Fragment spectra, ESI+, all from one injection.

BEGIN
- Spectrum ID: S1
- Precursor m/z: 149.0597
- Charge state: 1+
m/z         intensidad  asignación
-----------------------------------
56.0499     6
79.0544     37          C6H7+ loss of C3H2O2
80.0577     2
84.0445     51
85.0478     4
85.0842     3
91.0542     2
93.0699     8           C7H9+ loss of C2O2
100.0243    2
102.0550    18
103.0542    100         C8H7+ loss of CH2O2
104.0529    5
104.0576    9
105.0700    2
105.9630    3
107.0492    53          C7H7O+ loss of C2H2O
108.0525    4
121.0649    5           C8H9O+ loss of CO
128.0194    5
130.0501    15
131.0493    11          C9H7O+ loss of H2O
133.0320    4
149.0595    3           precursor
END
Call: Ion C9H9O2+, likely [M+H]+ of C9H8O2; structure open. Estimated probability 0.99. Retention time: 0.5 min.

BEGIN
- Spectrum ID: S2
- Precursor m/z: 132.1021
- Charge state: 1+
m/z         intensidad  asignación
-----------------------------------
69.0701     3
70.0654     12          C4H8N+ loss of C2H6O2
74.0238     6           C2H4NO2+ loss of C4H10
86.0964     100         C5H12N+ loss of CH2O2
87.0998     6
88.0393     4
90.0549     11          C3H8NO2+ loss of C3H6
103.0542    3
116.0707    7           C5H10NO2+ loss of CH4
132.1021    3           precursor
END
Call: Ion formula C6H14NO2+; adduct and structure open. May be an in-source fragment. Estimated probability 1.00. Retention time: 0.5 min.

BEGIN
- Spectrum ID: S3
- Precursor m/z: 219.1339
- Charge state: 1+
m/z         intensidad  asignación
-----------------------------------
60.0448     100         C2H6NO+
61.0481     2
82.0652     2
85.0284     2
86.0964     55          C5H12N+
87.0553     4           C3H7N2O+
87.0998     3
94.0651     4
95.0603     7
128.1072    4           C7H14NO+ loss of C2H5NO3
130.0654    6
132.0114    3
132.0446    3
132.1021    82          C6H14NO2+ loss of C3H5NO2
133.1054    6
157.0760    3
158.0600    13
173.1286    48          C8H17N2O2+ loss of CH2O2
174.0220    5
174.1317    4
175.0866    49
176.1182    11
184.0065    9
201.1236    8           C9H17N2O3+ loss of H2O
202.0171    21
219.1338    15          precursor
END
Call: Formula C9H18N2O4, ion [M+H]+. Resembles Serylleucine (CC(C)CC(NC(=O)C(N)CO)C(=O)O) but not peak for peak; possibly an isomer. The isomer Ser-Ile (CCC(C)C(NC(=O)C(N)CO)C(=O)O) fits about as well. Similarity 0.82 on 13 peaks. Retention time: 0.6 min.

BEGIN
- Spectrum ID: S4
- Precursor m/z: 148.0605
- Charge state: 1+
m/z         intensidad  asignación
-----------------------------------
56.0499     3
79.0543     7
84.0444     100         C4H6NO+ loss of CH2O2 + H2O
84.0808     38
85.0477     5
85.0841     3
102.0549    30          C4H8NO2+ loss of CH2O2
103.0542    20
107.0491    10
123.9645    8
130.0500    35          C5H8NO3+ loss of H2O
130.0864    16
131.0491    2
131.0534    2
148.0604    6           precursor
END
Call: [M+H]+ of C5H9NO4: glutamic acid, NC(CCC(=O)O)C(=O)O. Estimated probability 0.94. Retention time: 0.6 min.
Possible structures for C5H9NO4 [M+H]+ (probability): glutamic acid, NC(CCC(=O)O)C(=O)O: 0.94; none of these: 0.06

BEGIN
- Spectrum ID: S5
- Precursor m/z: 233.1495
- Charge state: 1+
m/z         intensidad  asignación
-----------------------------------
56.0499     8           C3H6N+
58.0655     3
74.0602     100         C3H8NO+
75.0635     4
84.0444     2
86.0964     26          C5H12N+
101.0710    5           C4H9N2O+
120.0808    2
132.1021    32          C6H14NO2+
133.1055    2
143.1180    2
169.1338    3
187.1443    27          C9H19N2O2+ loss of CH2O2
188.1476    3
215.1389    6           C10H19N2O3+ loss of H2O
233.1494    14          precursor
END
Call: Ion formula C10H21N2O4+; adduct and structure open. Estimated probability 1.00. Retention time: 0.6 min.

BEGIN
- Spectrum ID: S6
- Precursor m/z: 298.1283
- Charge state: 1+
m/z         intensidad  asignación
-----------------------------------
70.0654     9           C4H8N+
84.0808     18          C5H10N+
85.0284     9           C4H5O2+
87.0441     13          C4H7O2+
89.0596     13          C4H9O2+
91.0542     11          C7H7+
120.0809    47          C8H10N+
130.0653    11          C9H8N+
131.0580    13
132.0809    19          C9H10N+
144.0810    9           C10H10N+
156.0809    9           C11H10N+
162.0913    11          C10H12NO+
166.0862    16          C9H12NO2+
178.0863    11          C10H12NO2+
195.1496    10
198.0918    11          C13H12NO+
216.1018    14          C13H14NO2+ loss of CH6O4
222.0762    9           C11H12NO4+ loss of C3H8O2
234.1123    82          C13H16NO3+ loss of CH2O2 + H2O
235.1155    11
252.1226    16          C13H18NO4+ loss of CH2O2
262.1071    87          C14H16NO4+ loss of 2 H2O
263.1107    13
264.0862    8           C13H14NO5+ loss of CH6O
280.1177    100         C14H18NO5+ loss of H2O
281.1219    21
298.1286    17          precursor
END
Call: Ion C14H20NO6+, likely [M+H]+ of C14H19NO6; structure open. Estimated probability 0.95. Retention time: 0.6 min.
Possible structures for C14H19NO6 [M+H]+ (probability): O=C(O)C(Cc1ccccc1)NCC1(O)OCC(O)C1O: 0.24; O=C(O)C(Cc1ccccc1)NCC(=O)C(O)C(O)CO: 0.19; none of these: 0.57

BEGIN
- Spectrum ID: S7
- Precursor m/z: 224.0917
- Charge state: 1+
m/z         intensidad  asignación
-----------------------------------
70.0654     4           C4H8N+
73.0286     4           C3H5O2+
84.0808     8           C5H10N+
86.0601     9           C4H8NO+
87.0440     9           C4H7O2+
89.0597     4
113.9639    10
132.0810    41          C9H10N+ loss of C2H4O4
137.9644    9
141.9588    10
149.1074    18
150.0914    10          C9H12NO+ loss of C2H2O3
155.9748    16
156.9826    6
158.0811    4           C7H12NO3+ loss of C4H2O
161.1072    6
162.0549    37          C9H8NO2+ loss of C2H6O2
162.0908    4
163.0584    4
177.9568    8
178.0864    100         C10H12NO2+ loss of CH2O2
179.0897    10
188.0919    9
196.0972    5           C10H14NO3+ loss of CO
200.9725    12
206.1025    19
207.1133    5
224.0918    10          precursor
END
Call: Ion C11H14NO4+, likely [M+H]+ of C11H13NO4; structure open. Estimated probability 0.92. Retention time: 0.6 min.

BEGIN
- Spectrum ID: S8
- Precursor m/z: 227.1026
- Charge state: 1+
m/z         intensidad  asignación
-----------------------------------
70.0653     100         C4H8N+
71.0687     4
84.0444     51          C4H6NO+
84.0808     4
85.0477     2
116.0706    88          C5H10NO2+
117.0739    5
130.0864    50          C6H12NO2+ loss of C4H3NO2
131.0897    3
138.0551    2
139.0391    9           C7H7O3+ loss of C3H8N2O
154.0499    5           C7H8NO3+ loss of C3H7NO
181.0972    19          C9H13N2O2+ loss of CH2O2
182.0449    3
182.1006    2
209.0921    23          C10H13N2O3+ loss of H2O
210.0957    2
227.1024    26          precursor
END
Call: Ion formula C10H15N2O4+; adduct and structure open. Estimated probability 1.00. Retention time: 0.6 min.

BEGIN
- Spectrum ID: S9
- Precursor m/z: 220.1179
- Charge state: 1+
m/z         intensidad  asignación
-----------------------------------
59.0495     3
60.0448     4
69.0702     3
72.0446     8           C3H6NO+
85.0648     8           C5H9O+
86.0964     4           C5H12N+
90.0549     100         C3H8NO2+
90.9765     3
91.0583     3
95.0491     4           C6H7O+
98.0236     7           C4H4NO2+
103.0753    7           C5H11O2+ (piece *C(O)C(C)(C)CO)
116.0343    17          C4H6NO3+ (piece *C(=O)NCCC(=O)O)
124.0758    10          C7H10NO+ loss of C2H8O4
130.0653    13          C9H8N+ loss of H10O5
132.0446    4           C8H6NO+ loss of CH12O4
132.1020    3
142.0864    6           C7H12NO2+ loss of C2H6O3
157.0760    7
158.0600    28
174.1127    3
175.0867    86
176.0900    4
184.0970    24          C9H14NO3+ loss of 2 H2O
202.1076    35          C9H16NO4+ loss of H2O
203.1111    4
204.0657    5
220.1178    40          precursor
END
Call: [M+H]+ of C9H17NO5: pantothenic acid, CC(C)(CO)C(O)C(=O)NCCC(=O)O. Estimated probability 0.95. Retention time: 0.6 min.
Possible structures for C9H17NO5 [M+H]+ (probability): pantothenic acid, CC(C)(CO)C(O)C(=O)NCCC(=O)O: 0.95; none of these: 0.05

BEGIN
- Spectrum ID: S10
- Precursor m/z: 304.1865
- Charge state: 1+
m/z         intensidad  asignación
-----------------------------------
56.0499     10          C3H6N+
69.0701     5           C5H9+
70.0655     7           C4H8N+
72.0810     38          C4H10N+
74.0603     10          C3H8NO+
84.0808     14          C5H10N+
86.0965     65          C5H12N+
90.9766     5
102.0549    7           C4H8NO2+
104.0528    26
111.1168    5           C8H15+
116.0707    23          C5H10NO2+
130.0500    6           C5H8NO3+
132.1021    7           C6H14NO2+
134.0814    62          C5H12NO3+
143.1181    67          C7H15N2O+
144.0657    6           C6H10NO3+
150.0586    9
155.0454    10          C6H7N2O3+
155.1178    5           C8H15N2O+
165.0549    9           C9H9O3+
171.1129    18          C8H15N2O2+
201.1237    100         C9H17N2O3+
202.1273    10
209.1285    11          C11H17N2O2+ loss of C2H9NO3
215.1388    6           C10H19N2O3+ loss of C3H7NO2
229.1186    12          C10H17N2O4+ loss of C3H9NO
286.1760    7           C13H24N3O4+ loss of H2O
END
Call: Ion C13H26N3O5+, likely [M+H]+ of C13H25N3O5; structure open. Estimated probability 0.93. Retention time: 0.6 min.

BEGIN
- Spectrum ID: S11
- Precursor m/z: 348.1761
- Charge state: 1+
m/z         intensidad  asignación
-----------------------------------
70.0654     3
72.0810     8           C4H10N+
74.0239     2
74.0602     3
84.0445     3
84.0809     5           C5H10N+
86.0964     45          C5H12N+
87.0998     3
88.0392     2
102.0550    2
116.0707    3
118.0860    3
120.0656    9           C4H10NO3+
130.0653    2
134.0813    13          C5H12NO3+
141.1026    2
143.1180    9           C7H15N2O+
155.1179    5           C8H15N2O+
171.1128    4
175.0867    2
183.1133    4           C9H15N2O2+
184.0969    4           C9H14NO3+
201.1236    100         C9H17N2O3+
202.1273    9
203.0818    2
215.1388    4
229.1182    14          C10H17N2O4+
330.1660    5           C14H24N3O6+ loss of H2O
END
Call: Ion C14H26N3O7+, likely [M+H]+ of C14H25N3O7; structure open. Estimated probability 0.97. Retention time: 0.6 min.
Possible structures for C14H25N3O7 [M+H]+ (probability): Asp-Leu-Thr, CC(C)CC(NC(=O)C(N)CC(=O)O)C(=O)NC(C(=O)O)C(C)O: 0.13; Asp-Ile-Thr, CCC(C)C(NC(=O)C(N)CC(=O)O)C(=O)NC(C(=O)O)C(C)O: 0.07; none of these: 0.80

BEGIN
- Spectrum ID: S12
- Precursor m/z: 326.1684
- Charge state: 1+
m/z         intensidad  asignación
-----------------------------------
70.0653     22          C4H8N+
84.0808     10          C5H10N+
86.0966     9           C5H12N+
87.0440     9           C4H7O2+
89.0596     13          C4H9O2+
91.8905     10
120.0808    9           C8H10N+
122.0714    8           C6H8N3+
127.0393    15          C6H7O3+
130.0863    11          C6H12NO2+
132.0807    7           C9H10N+
134.0269    6
134.0966    19          C9H12N+
144.0108    6
152.1070    15          C9H14NO+
165.0543    7           C9H9O3+
166.0862    9           C9H12NO2+
178.0865    8           C10H12NO2+
181.0498    45
211.1052    7           C8H16N2NaO3+
213.1233    11          C10H17N2O3+
264.1229    22
266.1033    6
282.1318    6           C12H21NNaO5+ loss of CH4N2
292.1173    20
308.1579    9           C13H23N3NaO4+ loss of H2O
310.1279    19
326.1680    100         precursor
END
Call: Ion C13H25N3NaO5+, likely [M+Na]+ of C13H25N3O5; structure open. Another ion of the same compound would help confirm this. Estimated probability 0.93. Retention time: 0.6 min.

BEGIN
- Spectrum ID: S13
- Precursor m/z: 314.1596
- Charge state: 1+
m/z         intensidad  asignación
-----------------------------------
60.0812     16          C3H10N+
70.0653     4           C4H8N+
72.0810     5           C4H10N+
84.0809     2
85.0285     44          C4H5O2+
86.0318     2
88.0215     3
107.0492    5           C7H7O+
109.0284    3           C6H5O2+
114.0663    3
116.0706    2
125.0599    8           C7H9O2+
127.0389    2
134.0272    10
135.0442    36          C8H7O2+
136.0476    3
144.1020    6           C7H14NO2+
153.0547    43          C8H9O3+
154.0580    3
171.0652    69          C8H11O4+
172.0686    6
181.0721    31
193.0721    2
199.0717    2
211.0825    7
255.0862    13          C12H15O6+ loss of C3H9N
298.1399    3
314.1596    100         precursor
END
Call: Ion C15H24NO6+, likely [M+H]+ of C15H23NO6; structure open. Estimated probability 0.82. Retention time: 0.7 min.

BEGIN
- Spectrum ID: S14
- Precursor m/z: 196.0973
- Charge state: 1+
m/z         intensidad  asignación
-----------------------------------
70.0654     2
73.0286     19          C3H5O2+
83.9298     3
85.9455     2
87.0441     2
89.0597     16          C4H9O2+
91.0542     4
111.0917    6
119.0493    15          C8H7O+ loss of C2H7NO2
125.9644    3
131.9510    5
133.0861    3
136.0759    100         C8H10NO+ loss of C2H4O2
137.0600    51          C8H9O2+ loss of C2H5NO
137.0793    10
138.0632    4
147.0442    11          C9H7O2+ loss of CH7NO
149.9617    4
151.0966    3
152.0705    2
172.9775    4
174.9849    3
179.0703    27          C10H11O3+ loss of NH3
179.1181    2
180.0739    4
196.0969    6           precursor
END
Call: Ion formula C10H14NO3+; adduct and structure open. Estimated probability 1.00. Retention time: 0.7 min.

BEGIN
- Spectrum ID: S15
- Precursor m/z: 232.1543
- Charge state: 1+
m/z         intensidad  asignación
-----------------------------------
60.0812     11          C3H10N+
85.0284     100         C4H5O2+
86.0317     4
86.0964     5
173.0809    18          C8H13O4+ loss of C3H9N
232.1542    40          precursor
END
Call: Lipid CAR 4:0 (C11H21NO4, [M+H]+), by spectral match. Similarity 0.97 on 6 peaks. Retention time: 0.7 min.

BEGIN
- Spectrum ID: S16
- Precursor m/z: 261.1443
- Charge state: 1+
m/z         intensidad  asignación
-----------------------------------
56.0499     11          C3H6N+
70.0653     14          C4H8N+
74.0239     5           C2H4NO2+
84.0444     65          C4H6NO+
84.0808     8           C5H10N+
85.0285     12          C4H5O2+
86.0965     100         C5H12N+
87.1000     8
91.8913     7
102.0550    45          C4H8NO2+
113.0711    5           C5H9N2O+
129.0658    8           C5H9N2O2+
129.1024    10          C6H13N2O+
130.0502    8           C5H8NO3+
132.1021    91          C6H14NO2+
136.0759    8           C8H10NO+
141.0663    7           C6H9N2O2+
160.0870    7
197.1287    97          C10H17N2O2+ loss of CH2O2 + H2O
198.1322    11
215.1388    8           C10H19N2O3+ loss of CH2O2
216.0325    8
216.0770    8
217.0805    5
225.1237    11          C11H17N2O3+ loss of 2 H2O
237.9081    7
243.1337    97          C11H19N2O4+ loss of H2O
244.1371    10
END
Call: Ion C11H21N2O5+, likely [M+H]+ of C11H20N2O5; structure open. Estimated probability 0.95. Retention time: 0.7 min.
Possible structures for C11H20N2O5 [M+H]+ (probability): glutamylisoleucine, CCC(C)C(NC(=O)C(N)CCC(=O)O)C(=O)O: 0.43; Glu-Leu, CC(C)CC(NC(=O)C(N)CCC(=O)O)C(=O)O: 0.03; gamma-Glu-Ile, CCC(C)C(NC(=O)CCC(N)C(=O)O)C(=O)O: 0.03; none of these: 0.51

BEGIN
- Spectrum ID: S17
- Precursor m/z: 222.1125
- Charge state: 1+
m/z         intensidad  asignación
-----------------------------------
73.0285     5           C3H5O2+
89.0597     3
108.0444    15          C6H6NO+
113.9638    11
120.0809    5           C8H10N+
137.9644    6
141.9586    14
149.0234    3
153.9598    3
155.9747    15
156.9826    6
158.0966    12          C11H12N+ loss of CH2O2 + H2O
159.9458    4
159.9691    5
165.0547    11          C9H9O3+ loss of C3H7N
165.1021    3
174.9937    5
176.1071    100         C11H14NO+ loss of CH2O2
177.1104    14
177.9564    9
178.0494    6           C9H8NO3+ loss of C3H8
178.0725    23
178.0863    4           C10H12NO2+ loss of C2H4O
178.1226    4
200.9727    16
206.0456    3
206.1024    4
222.1129    13          precursor
END
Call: Ion C12H16NO3+, likely [M+H]+ of C12H15NO3; structure open. Estimated probability 0.95. Retention time: 0.7 min.
Possible structures for C12H15NO3 [M+H]+ (probability): 2-(2-oxopropylamino)-3-phenylpropanoic acid, CC(=O)CNC(Cc1ccccc1)C(=O)O: 0.15; none of these: 0.85

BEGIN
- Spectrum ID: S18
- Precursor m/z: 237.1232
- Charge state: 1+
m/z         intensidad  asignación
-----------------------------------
55.9349     5
69.0701     3
73.0286     9           C3H5O2+
84.0808     9           C5H10N+
85.0283     4           C4H5O2+
87.0440     9           C4H7O2+
89.0597     22
90.9766     13
108.0443    6           C6H6NO+
112.0989    3
120.0807    6           C8H10N+
123.0554    23          C6H7N2O+
133.0862    5
134.0966    4
146.0966    25          C10H12N+ loss of C2H5NO3
148.9897    3
149.0710    4           C8H9N2O+ loss of C4H8O2
152.0704    6           C8H10NO2+ loss of C4H7NO
164.0705    9           C9H10NO2+ loss of C3H7NO
192.0657    100         C10H10NO3+ loss of C2H7N
192.0880    12
192.1020    58          C11H14NO2+ loss of CH3NO
193.0689    6
193.1343    7           C11H17N2O+ loss of CO2
201.9968    3
209.9956    3
213.9228    14
237.1231    75          precursor
END
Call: Ion formula C12H17N2O3+; adduct and structure open. Estimated probability 1.00. Retention time: 0.8 min.

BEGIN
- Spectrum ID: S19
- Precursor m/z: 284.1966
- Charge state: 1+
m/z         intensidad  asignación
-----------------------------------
70.0654     10          C4H8N+
73.0286     3
81.0448     14          C4H5N2+
84.0808     8           C5H10N+
86.0964     7           C5H12N+
89.0597     12
95.0604     6           C5H7N2+
98.0600     6           C5H8NO+
107.0603    13          C6H7N2+
124.0870    24          C6H10N3+
125.0711    25          C6H9N2O+
126.0915    4
130.0865    5           C6H12NO2+
133.0860    5
134.0968    4
142.0975    29          C6H12N3O+
156.0768    8           C6H10N3O2+
203.0819    11
221.0924    12
239.1377    3
239.1487    9
240.0974    3
248.1755    8           C14H22N3O+ loss of 2 H2O
249.0867    25
266.1860    100         C14H24N3O2+ loss of H2O
267.0971    9
267.1904    16
284.1965    75          precursor
END
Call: Ion C14H26N3O3+, likely [M+H]+ of C14H25N3O3; structure open. Estimated probability 0.86. Retention time: 0.8 min.
Possible structures for C14H25N3O3 [M+H]+ (probability): CCCCCC(O)CC(=O)NC(CO)Cc1cnc[nH]1 (in silico): 0.06; O=C(CCCCCCCO)NC(CO)Cc1cnc[nH]1 (in silico): 0.03; CCC(O)CCCCC(=O)NC(CO)Cc1cnc[nH]1 (in silico): 0.03; none of these: 0.88

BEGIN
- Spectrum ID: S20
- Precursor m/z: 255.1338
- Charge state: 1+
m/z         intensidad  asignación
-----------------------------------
82.0652     3
84.0808     10          C5H10N+
94.0651     9           C6H8N+
96.0807     2
120.0809    2
132.0810    2
134.0966    3
146.0965    2
148.1122    77          C10H14N+
149.1154    8
158.0964    14          C11H12N+ loss of CH7NO4
159.0996    2
163.1229    3
175.1231    100         C11H15N2+ loss of CH4O4
176.1071    6           C11H14NO+ loss of CH5NO3
176.1264    13
219.1127    7           C12H15N2O2+ loss of 2 H2O
237.1231    9           C12H17N2O3+ loss of H2O
END
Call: Ion formula C12H19N2O4+; adduct and structure open. Class: Carboxylic acids and derivatives. Estimated probability 1.00. Retention time: 0.8 min.

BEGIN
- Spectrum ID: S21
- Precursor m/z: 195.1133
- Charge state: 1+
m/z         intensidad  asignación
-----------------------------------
70.0654     53          C4H8N+
71.0687     1
73.0286     7           C3H5O2+
83.9298     3
84.9376     1
85.9454     2
89.0597     24
98.0600     12          C5H8NO+ loss of C5H7NO
107.0703    1
109.9587    11
112.0870    7
113.0902    1
113.9405    1
119.9511    2
125.9643    2
126.9721    2
131.9511    5
133.0861    6
135.0441    3           C8H7O2+ loss of C2H8N2
149.0600    1
149.9615    3
151.0967    2
153.9486    3
154.9669    1
172.9525    1
172.9775    4
190.9881    1
195.1131    100         precursor
END
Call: Ion C10H15N2O2+, likely [M+H]+ of C10H14N2O2; structure open. Class: Carboxylic acids and derivatives. Estimated probability 0.93. Retention time: 0.9 min.
Possible structures for C10H14N2O2 [M+H]+ (probability): O=C1C2CCCN2C(=O)C2CCCN12: 0.50; C=CCC1NC(=O)C2CCCN2C1=O: 0.04; O=C1NC2(CCC2)C(=O)N2CCCC12: 0.03; none of these: 0.43

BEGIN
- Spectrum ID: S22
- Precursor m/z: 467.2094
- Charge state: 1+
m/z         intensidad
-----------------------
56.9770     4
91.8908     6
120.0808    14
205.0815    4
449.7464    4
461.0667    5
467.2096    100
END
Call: Not annotated. Retention time: 0.9 min.

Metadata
Source: Homo sapiens
MS platform: Q Exactive
Study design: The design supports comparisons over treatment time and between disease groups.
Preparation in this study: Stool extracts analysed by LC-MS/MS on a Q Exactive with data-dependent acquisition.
Sample: material: feces; time: week 6; clinical group: Crohn's disease
Project: Untargeted Metabolomics Samples UCSD
MassIVE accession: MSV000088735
